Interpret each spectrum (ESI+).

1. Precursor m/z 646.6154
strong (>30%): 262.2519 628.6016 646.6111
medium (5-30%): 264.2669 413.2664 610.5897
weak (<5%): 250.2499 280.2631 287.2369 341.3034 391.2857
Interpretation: Ion C42H80NO3+, likely [M+H]+ of C42H79NO3; structure open. Likely class: Sphingolipids. Elutes at 8.1 min.
Peak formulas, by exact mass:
646.6111 C42H80NO3+ precursor
628.6016 C42H78NO2+
610.5897 C42H76NO+
341.3034 C21H41O3+
280.2631 C18H34NO+
262.2519 C18H32N+

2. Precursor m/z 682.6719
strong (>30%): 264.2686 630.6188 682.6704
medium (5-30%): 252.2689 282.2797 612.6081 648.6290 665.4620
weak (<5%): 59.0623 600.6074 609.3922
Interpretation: Ion formula C43H88NO4+; adduct and structure open. Elutes at 8.4 min.
Peak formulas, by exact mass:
682.6704 C43H88NO4+ precursor
648.6290 C42H82NO3+
630.6188 C42H80NO2+
612.6081 C42H78NO+
282.2797 C18H36NO+
264.2686 C18H34N+
252.2689 C17H34N+

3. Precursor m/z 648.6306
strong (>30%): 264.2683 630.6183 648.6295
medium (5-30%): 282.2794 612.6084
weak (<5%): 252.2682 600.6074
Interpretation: Fragments are those of a ceramide. Mass fits Cer 18:1;O2/24:1, C42H81NO3, as [M+H]+. Possibly an in-source product of scan 2. Elutes at 8.4 min.
Peak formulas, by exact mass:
648.6295 C42H82NO3+ precursor
630.6183 C42H80NO2+
612.6084 C42H78NO+
282.2794 C18H36NO+
264.2683 C18H34N+
252.2682 C17H34N+

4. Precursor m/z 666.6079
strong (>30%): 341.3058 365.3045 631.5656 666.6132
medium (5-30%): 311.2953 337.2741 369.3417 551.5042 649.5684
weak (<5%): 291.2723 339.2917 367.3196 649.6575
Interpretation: diacylglycerol; DG 18:0_20:2; C41H76O5; [M+NH4]+. Elutes at 8.5 min.
Peak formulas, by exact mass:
631.5656 C41H75O4+
551.5042 C35H67O4+
367.3196 C23H43O3+
365.3045 C23H41O3+
341.3058 C21H41O3+
337.2741 C21H37O3+
311.2953 C20H39O2+

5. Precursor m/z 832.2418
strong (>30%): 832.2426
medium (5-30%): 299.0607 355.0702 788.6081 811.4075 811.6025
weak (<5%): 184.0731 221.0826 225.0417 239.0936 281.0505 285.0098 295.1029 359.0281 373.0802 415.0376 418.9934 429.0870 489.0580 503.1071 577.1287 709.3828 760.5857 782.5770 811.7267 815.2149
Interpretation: Unknown. Elutes at 9.0 min.

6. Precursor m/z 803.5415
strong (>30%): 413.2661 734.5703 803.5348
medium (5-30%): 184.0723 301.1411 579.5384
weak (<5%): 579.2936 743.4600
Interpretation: Unassigned. Elutes at 9.5 min.

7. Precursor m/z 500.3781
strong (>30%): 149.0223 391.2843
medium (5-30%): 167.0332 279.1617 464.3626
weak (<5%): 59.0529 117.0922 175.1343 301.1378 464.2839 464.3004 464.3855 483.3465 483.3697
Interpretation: No annotation. Elutes at 9.7 min.

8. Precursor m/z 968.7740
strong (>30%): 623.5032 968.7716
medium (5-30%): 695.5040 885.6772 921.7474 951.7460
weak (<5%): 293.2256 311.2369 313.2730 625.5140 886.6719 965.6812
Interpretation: [M+NH4]+ of TG 60:12, C63H98O6 (rule-based lipid annotation). Sum composition; the individual chains are not resolved. Elutes at 9.9 min.
Peak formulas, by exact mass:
968.7716 C63H102NO6+ precursor
951.7460 C63H99O6+
695.5040 C47H67O4+
623.5032 C41H67O4+
313.2730 C19H37O3+
311.2369 C22H31O+

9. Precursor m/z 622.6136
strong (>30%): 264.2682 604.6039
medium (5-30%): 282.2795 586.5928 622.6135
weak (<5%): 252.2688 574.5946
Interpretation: Level 3: Cer 18:1;O2/22:0 | C40H79NO3 | [M+H]+. Double-bond positions are not determined. Elutes at 8.4 min.
Peak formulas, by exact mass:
622.6135 C40H80NO3+ precursor
604.6039 C40H78NO2+
586.5928 C40H76NO+
282.2795 C18H36NO+
264.2682 C18H34N+
252.2688 C17H34N+

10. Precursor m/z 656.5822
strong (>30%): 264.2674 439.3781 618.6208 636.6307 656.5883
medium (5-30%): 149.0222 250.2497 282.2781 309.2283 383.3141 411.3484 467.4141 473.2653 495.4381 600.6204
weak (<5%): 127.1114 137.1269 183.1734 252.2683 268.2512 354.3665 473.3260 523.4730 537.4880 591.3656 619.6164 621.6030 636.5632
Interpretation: Formula only (level 4): ion C39H78NO6+; adduct uncertain. Elutes at 8.7 min.
Peak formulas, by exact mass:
656.5883 C39H78NO6+ precursor
495.4381 C31H59O4+
439.3781 C27H51O4+
411.3484 C25H47O4+
383.3141 C23H43O4+
309.2283 C15H33O6+
282.2781 C18H36NO+
264.2674 C18H34N+
252.2683 C17H34N+
149.0222 C8H5O3+

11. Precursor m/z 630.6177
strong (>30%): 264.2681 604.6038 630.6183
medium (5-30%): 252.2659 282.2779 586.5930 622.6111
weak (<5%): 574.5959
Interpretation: Ion formula C42H80NO2+; adduct and structure open. Elutes at 8.4 min.
Peak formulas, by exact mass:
630.6183 C42H80NO2+ precursor
604.6038 C40H78NO2+
586.5930 C40H76NO+
282.2779 C18H36NO+
264.2681 C18H34N+

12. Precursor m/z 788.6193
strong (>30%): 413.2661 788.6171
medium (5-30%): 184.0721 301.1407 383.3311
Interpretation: Ion formula C44H87NO8P+; adduct and structure open. Likely class: Glycerophospholipids. Elutes at 9.8 min.
Peak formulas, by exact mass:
788.6171 C44H87NO8P+ precursor
413.2661 C19H42O7P+
383.3311 C27H43O+
301.1407 C11H26O7P+
184.0721 C9H12O4+•

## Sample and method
Species: Mus musculus
Method: QTOF positive mode
Genotype: ABCA1/ABCG1 double knockout, macrophage specific (LysM Cre)
Material: retinal tissue
Sex: female
Time: 1 year old
Study: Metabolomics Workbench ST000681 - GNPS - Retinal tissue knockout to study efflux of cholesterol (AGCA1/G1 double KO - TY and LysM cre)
Keywords: Metabolomics Workbench, ST000681, MS analysis
Repository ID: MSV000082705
